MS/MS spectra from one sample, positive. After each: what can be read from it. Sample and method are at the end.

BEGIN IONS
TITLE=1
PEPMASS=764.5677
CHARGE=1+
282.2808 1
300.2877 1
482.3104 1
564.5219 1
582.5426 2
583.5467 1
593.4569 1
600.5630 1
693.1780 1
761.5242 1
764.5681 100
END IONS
[M+Na]+ of HexCer 36:2;O3, C42H79NO9. Another ion of the same compound would help confirm this. Confidence 0.91. Retention 597 s.
Annotated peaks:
  282.2808 C18H36NO+
  300.2877 C18H38NO2+
  582.5426 C36H72NO4+
  764.5681 C42H79NNaO9+ (precursor)

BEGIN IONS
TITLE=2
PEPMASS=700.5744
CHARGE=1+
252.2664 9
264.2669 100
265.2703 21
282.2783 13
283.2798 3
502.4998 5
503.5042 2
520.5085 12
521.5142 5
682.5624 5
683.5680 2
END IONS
[M+H]+ of HexCer 18:1;O2/16:0, C40H77NO8 (rule-based lipid annotation). Retention 596 s.
Annotated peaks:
  252.2664 C17H34N+
  264.2669 C18H34N+
  282.2783 C18H36NO+
  502.4998 C34H64NO+
  520.5085 C34H66NO2+
  682.5624 C40H76NO7+ loss of H2O

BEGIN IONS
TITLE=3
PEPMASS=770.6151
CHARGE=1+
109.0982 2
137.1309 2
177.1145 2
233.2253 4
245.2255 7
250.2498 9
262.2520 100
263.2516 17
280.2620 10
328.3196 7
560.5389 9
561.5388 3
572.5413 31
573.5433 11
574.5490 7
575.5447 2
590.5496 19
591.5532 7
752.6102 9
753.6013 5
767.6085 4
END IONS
[M+H]+ of HexCer 38:2;O3, C44H83NO9. Confidence 0.99. Retention 631 s.
Annotated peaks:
  233.2253 C17H29+
  245.2255 C18H29+
  250.2498 C17H32N+
  262.2520 C18H32N+
  280.2620 C18H34NO+
  328.3196 C20H42NO2+
  560.5389 C37H70NO2+
  572.5413 C38H70NO2+
  574.5490 C38H72NO2+
  590.5496 C38H72NO3+

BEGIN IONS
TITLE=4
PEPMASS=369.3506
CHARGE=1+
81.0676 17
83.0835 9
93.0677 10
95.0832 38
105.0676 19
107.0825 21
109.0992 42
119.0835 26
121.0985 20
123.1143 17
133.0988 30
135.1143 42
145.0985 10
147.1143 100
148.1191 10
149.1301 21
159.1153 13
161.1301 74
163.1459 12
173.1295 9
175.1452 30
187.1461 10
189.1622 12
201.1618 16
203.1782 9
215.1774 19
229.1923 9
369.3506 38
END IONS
Composition C27H45+; not identified further. Class: Steroids and steroid derivatives. Confidence 1.00. Retention 630 s.
Annotated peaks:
  81.0676 C6H9+
  83.0835 C6H11+
  93.0677 C7H9+
  95.0832 C7H11+
  105.0676 C8H9+
  109.0992 C8H13+
  119.0835 C9H11+
  123.1143 C9H15+
  133.0988 C10H13+
  135.1143 C10H15+
  145.0985 C11H13+
  147.1143 C11H15+
  149.1301 C11H17+
  159.1153 C12H15+
  161.1301 C12H17+
  163.1459 C12H19+
  173.1295 C13H17+
  175.1452 C13H19+
  187.1461 C14H19+
  189.1622 C14H21+
  201.1618 C15H21+
  203.1782 C15H23+
  215.1774 C16H23+
  229.1923 C17H25+
  369.3506 C27H45+ (precursor)

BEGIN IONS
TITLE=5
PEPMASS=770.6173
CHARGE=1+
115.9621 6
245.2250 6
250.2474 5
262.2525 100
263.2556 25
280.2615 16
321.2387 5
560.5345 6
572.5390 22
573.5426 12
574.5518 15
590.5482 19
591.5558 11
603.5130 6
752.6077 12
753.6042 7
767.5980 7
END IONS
[M+H]+ of HexCer 38:2;O3, C44H83NO9. Confidence 0.98. Retention 636 s.
Annotated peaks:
  245.2250 C18H29+
  262.2525 C18H32N+
  280.2615 C18H34NO+
  321.2387 C20H33O3+
  560.5345 C37H70NO2+
  572.5390 C38H70NO2+
  574.5518 C38H72NO2+
  590.5482 C38H72NO3+
  603.5130 C35H71O7+
  752.6077 C44H82NO8+ loss of H2O

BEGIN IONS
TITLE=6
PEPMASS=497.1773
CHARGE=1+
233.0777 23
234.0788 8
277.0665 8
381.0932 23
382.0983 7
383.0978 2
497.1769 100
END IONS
C25H30NaO9+; most likely C25H30O9 as [M+Na]+. No structure assigned. Class: Benzene and substituted derivatives. Confidence 0.92. Retention 342 s.
Annotated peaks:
  381.0932 C19H18NaO7+
  497.1769 C25H30NaO9+ (precursor)

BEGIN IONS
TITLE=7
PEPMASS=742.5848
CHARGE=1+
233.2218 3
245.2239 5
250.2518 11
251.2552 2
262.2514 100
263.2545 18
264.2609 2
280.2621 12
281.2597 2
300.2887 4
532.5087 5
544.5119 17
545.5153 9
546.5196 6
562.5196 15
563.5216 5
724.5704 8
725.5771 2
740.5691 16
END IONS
C42H80NO9+; most likely C42H79NO9 as [M+H]+. No structure assigned. Class: Sphingolipids. Confidence 0.99. Retention 598 s.
Annotated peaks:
  245.2239 C18H29+
  250.2518 C17H32N+
  262.2514 C18H32N+
  280.2621 C18H34NO+
  300.2887 C18H38NO2+
  532.5087 C35H66NO2+
  544.5119 C36H66NO2+
  545.5153 C33H69O5+
  546.5196 C36H68NO2+
  562.5196 C36H68NO3+
  724.5704 C42H78NO8+ loss of H2O

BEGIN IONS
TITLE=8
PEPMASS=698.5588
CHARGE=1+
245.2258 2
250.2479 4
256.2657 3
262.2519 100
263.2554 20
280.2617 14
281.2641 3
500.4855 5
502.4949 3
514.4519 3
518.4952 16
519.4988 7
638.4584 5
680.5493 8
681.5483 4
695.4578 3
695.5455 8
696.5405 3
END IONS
C40H76NO8+; most likely C40H75NO8 as [M+H]+. No structure assigned. Class: Sphingolipids. Confidence 0.99. Retention 579 s.
Annotated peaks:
  262.2519 C18H32N+
  280.2617 C18H34NO+
  500.4855 C34H62NO+
  518.4952 C34H64NO2+
  680.5493 C40H74NO7+ loss of H2O

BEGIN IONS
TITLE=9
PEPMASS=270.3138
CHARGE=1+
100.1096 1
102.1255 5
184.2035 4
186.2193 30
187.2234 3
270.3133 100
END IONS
Composition C18H40N+; not identified further. Class: Organonitrogen compounds. Confidence 1.00. Retention 369 s.
Annotated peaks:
  102.1255 C6H16N+
  184.2035 C12H26N+ loss of C6H14
  186.2193 C12H28N+ loss of C6H12
  270.3133 C18H40N+ (precursor)

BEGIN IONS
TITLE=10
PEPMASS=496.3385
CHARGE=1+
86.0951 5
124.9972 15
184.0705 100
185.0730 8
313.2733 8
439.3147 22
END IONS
Composition C24H51NO7P+; not identified further. Class: Glycerophospholipids. Confidence 0.99. Retention 383 s.
Annotated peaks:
  86.0951 C5H12N+
  124.9972 C2H6O4P+
  184.0705 C5H15NO4P+
  313.2733 C19H37O3+
  439.3147 C22H48O6P+ loss of C2H3NO

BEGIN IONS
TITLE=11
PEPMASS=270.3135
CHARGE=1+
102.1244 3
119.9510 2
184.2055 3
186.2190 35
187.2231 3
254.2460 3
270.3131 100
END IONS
Composition C18H40N+; not identified further. Class: Organonitrogen compounds. Confidence 1.00. Retention 730 s.
Annotated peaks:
  184.2055 C12H26N+ loss of C6H14
  186.2190 C12H28N+ loss of C6H12
  270.3131 C18H40N+ (precursor)

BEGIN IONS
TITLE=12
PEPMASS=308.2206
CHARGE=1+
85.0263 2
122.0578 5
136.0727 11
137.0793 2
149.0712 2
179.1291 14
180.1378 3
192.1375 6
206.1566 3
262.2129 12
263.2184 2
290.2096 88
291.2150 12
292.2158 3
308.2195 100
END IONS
C18H30NO3+; most likely C18H29NO3 as [M+H]+. No structure assigned. Class: Pyridines and derivatives. Confidence 1.00. Retention 252 s.
Annotated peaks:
  122.0578 C7H8NO+
  192.1375 C12H18NO+
  262.2129 C17H28NO+ loss of CH2O2
  290.2096 C18H28NO2+ loss of H2O
  308.2195 C18H30NO3+ (precursor)

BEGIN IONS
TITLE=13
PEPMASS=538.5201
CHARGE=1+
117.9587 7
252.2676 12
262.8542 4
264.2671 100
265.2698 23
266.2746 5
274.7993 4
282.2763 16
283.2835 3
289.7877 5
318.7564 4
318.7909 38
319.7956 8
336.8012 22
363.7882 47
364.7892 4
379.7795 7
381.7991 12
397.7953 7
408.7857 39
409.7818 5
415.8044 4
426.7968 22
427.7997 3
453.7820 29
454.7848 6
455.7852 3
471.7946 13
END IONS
Head-group and chain ions give ceramide: Cer 18:1;O2/16:0, C34H67NO3, [M+H]+. Double-bond positions are not determined. Retention 649 s.
Annotated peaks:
  252.2676 C17H34N+
  264.2671 C18H34N+
  282.2763 C18H36NO+

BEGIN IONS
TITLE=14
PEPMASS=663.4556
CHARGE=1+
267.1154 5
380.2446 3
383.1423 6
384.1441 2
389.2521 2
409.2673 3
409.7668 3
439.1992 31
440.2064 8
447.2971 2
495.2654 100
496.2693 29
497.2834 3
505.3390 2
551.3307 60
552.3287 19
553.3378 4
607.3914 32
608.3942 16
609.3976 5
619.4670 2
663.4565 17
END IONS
Tris(2,4-di-tert-butylphenyl)phosphate, C42H63O4P, [M+H]+, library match (level 2). SMILES CC(C)(C)c1ccc(OP(=O)(Oc2ccc(C(C)(C)C)cc2C(C)(C)C)Oc2ccc(C(C)(C)C)cc2C(C)(C)C)c(C(C)(C)C)c1 Regioisomers cannot be ruled out by MS2. Class: Organic phosphoric acids and derivatives. Retention 688 s.
Annotated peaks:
  383.1423 C22H24O4P+
  439.1992 C26H32O4P+
  495.2654 C30H40O4P+
  551.3307 C34H48O4P+
  607.3914 C38H56O4P+ loss of C4H8
  663.4565 C42H64O4P+ (precursor)

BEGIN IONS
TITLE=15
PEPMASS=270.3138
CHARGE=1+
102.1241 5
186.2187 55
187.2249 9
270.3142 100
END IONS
Composition C18H40N+; not identified further. Class: Organonitrogen compounds. Confidence 1.00. Retention 357 s.
Annotated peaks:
  186.2187 C12H28N+ loss of C6H12
  270.3142 C18H40N+ (precursor)

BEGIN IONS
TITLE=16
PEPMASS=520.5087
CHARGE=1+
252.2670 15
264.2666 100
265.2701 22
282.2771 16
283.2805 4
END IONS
Head-group and chain ions give ceramide: Cer 18:1;O2/16:0, C34H67NO3, [M+H-H2O]+. Double-bond positions are not determined. Retention 652 s.
Annotated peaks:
  252.2670 C17H34N+
  264.2666 C18H34N+
  282.2771 C18H36NO+

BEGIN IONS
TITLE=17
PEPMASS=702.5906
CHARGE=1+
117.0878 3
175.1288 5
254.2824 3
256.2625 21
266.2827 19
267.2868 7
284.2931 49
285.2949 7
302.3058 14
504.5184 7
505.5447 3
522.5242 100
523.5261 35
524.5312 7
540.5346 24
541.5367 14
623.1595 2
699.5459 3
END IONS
C40H79NO8, [M+H]+: HexCer 34:0;O2 or an isomer (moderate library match). Only the total of carbons and double bonds is known. Belongs to hexosylceramide. Retention 607 s.
Annotated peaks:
  256.2625 C16H34NO+
  266.2827 C18H36N+
  284.2931 C18H38NO+
  522.5242 C34H68NO2+
  540.5346 C34H70NO3+

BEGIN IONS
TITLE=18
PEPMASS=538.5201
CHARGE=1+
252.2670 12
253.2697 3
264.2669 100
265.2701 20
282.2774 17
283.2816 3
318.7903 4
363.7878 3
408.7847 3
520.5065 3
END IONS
Cer 18:1;O2/16:0, C34H67NO3, [M+H]+; ceramide by its class-specific fragments. Double-bond positions are not determined. Retention 652 s.
Annotated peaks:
  252.2670 C17H34N+
  264.2669 C18H34N+
  282.2774 C18H36NO+

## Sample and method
Organism: Homo sapiens
Acquired on: maXis
Preparation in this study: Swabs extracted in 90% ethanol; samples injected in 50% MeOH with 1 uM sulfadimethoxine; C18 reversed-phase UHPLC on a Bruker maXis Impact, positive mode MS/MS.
Sample: method: C18 RP-UHPLC, positive, Bruker maXis Impact; treatment: before probiotic supplement; material: vaginal swab; clinical group: pregnant
Study: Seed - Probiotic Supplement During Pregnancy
